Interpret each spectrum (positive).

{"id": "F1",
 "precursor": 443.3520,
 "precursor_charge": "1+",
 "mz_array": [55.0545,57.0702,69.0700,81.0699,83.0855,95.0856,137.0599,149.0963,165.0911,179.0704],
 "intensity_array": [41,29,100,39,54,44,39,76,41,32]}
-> The ion is C29H47O3+. tR 8.5 min.
Peak formulas, by exact mass: 55.0545 = C4H7+ | 57.0702 = C4H9+ | 69.0700 = C5H9+ | 81.0699 = C6H9+ | 83.0855 = C6H11+ | 95.0856 = C7H11+ | 137.0599 = C8H9O2+ | 149.0963 = C10H13O+ | 165.0911 = C10H13O2+ | 179.0704 = C10H11O3+

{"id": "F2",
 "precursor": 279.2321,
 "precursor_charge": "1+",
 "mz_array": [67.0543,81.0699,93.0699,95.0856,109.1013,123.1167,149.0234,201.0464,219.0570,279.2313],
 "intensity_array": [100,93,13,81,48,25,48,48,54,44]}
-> The ion is C18H31O2+. Likely class: Fatty Acyls. tR 8.5 min.
Peak formulas, by exact mass: 67.0543 = C5H7+ | 81.0699 = C6H9+ loss of C12H22O2 | 93.0699 = C7H9+ loss of C11H22O2 | 95.0856 = C7H11+ loss of C11H20O2 | 109.1013 = C8H13+ loss of C10H18O2 | 123.1167 = C9H15+ loss of C9H16O2 | 279.2313 = C18H31O2+ (precursor)

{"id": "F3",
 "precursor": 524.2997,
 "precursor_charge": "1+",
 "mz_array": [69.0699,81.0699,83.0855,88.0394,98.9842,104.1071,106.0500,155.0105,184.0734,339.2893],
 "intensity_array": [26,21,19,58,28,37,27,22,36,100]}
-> [M+H]+ of LPS 18:1, C24H46NO9P. tR 8.5 min.
Peak formulas, by exact mass: 69.0699 = C5H9+ | 81.0699 = C6H9+ | 83.0855 = C6H11+ | 88.0394 = C3H6NO2+ | 98.9842 = H4O4P+ | 104.1071 = C5H14NO+ | 106.0500 = C3H8NO3+ | 155.0105 = C3H8O5P+ | 184.0734 = C5H15NO4P+ | 339.2893 = C21H39O3+ loss of C3H8NO6P

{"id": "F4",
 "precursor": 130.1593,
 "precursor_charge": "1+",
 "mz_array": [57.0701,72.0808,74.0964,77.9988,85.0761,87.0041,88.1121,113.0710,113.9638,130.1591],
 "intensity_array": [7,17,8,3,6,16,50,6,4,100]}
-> The ion is C8H20N+. Likely class: Organonitrogen compounds. tR 8.5 min.
Peak formulas, by exact mass: 57.0701 = C4H9+ loss of C4H11N | 72.0808 = C4H10N+ loss of C4H10 | 74.0964 = C4H12N+ loss of C4H8 | 88.1121 = C5H14N+ loss of C3H6 | 130.1591 = C8H20N+ (precursor)

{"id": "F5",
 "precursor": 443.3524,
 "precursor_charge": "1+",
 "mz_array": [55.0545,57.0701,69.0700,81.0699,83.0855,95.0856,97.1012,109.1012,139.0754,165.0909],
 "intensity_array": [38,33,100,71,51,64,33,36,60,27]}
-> The ion is C29H47O3+. tR 8.6 min.
Peak formulas, by exact mass: 55.0545 = C4H7+ | 57.0701 = C4H9+ | 69.0700 = C5H9+ | 81.0699 = C6H9+ | 83.0855 = C6H11+ | 95.0856 = C7H11+ | 97.1012 = C7H13+ | 109.1012 = C8H13+ | 139.0754 = C8H11O2+ | 165.0909 = C10H13O2+

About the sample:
Organism: Mus musculus
Mass spectrometer: Q Exactive
Data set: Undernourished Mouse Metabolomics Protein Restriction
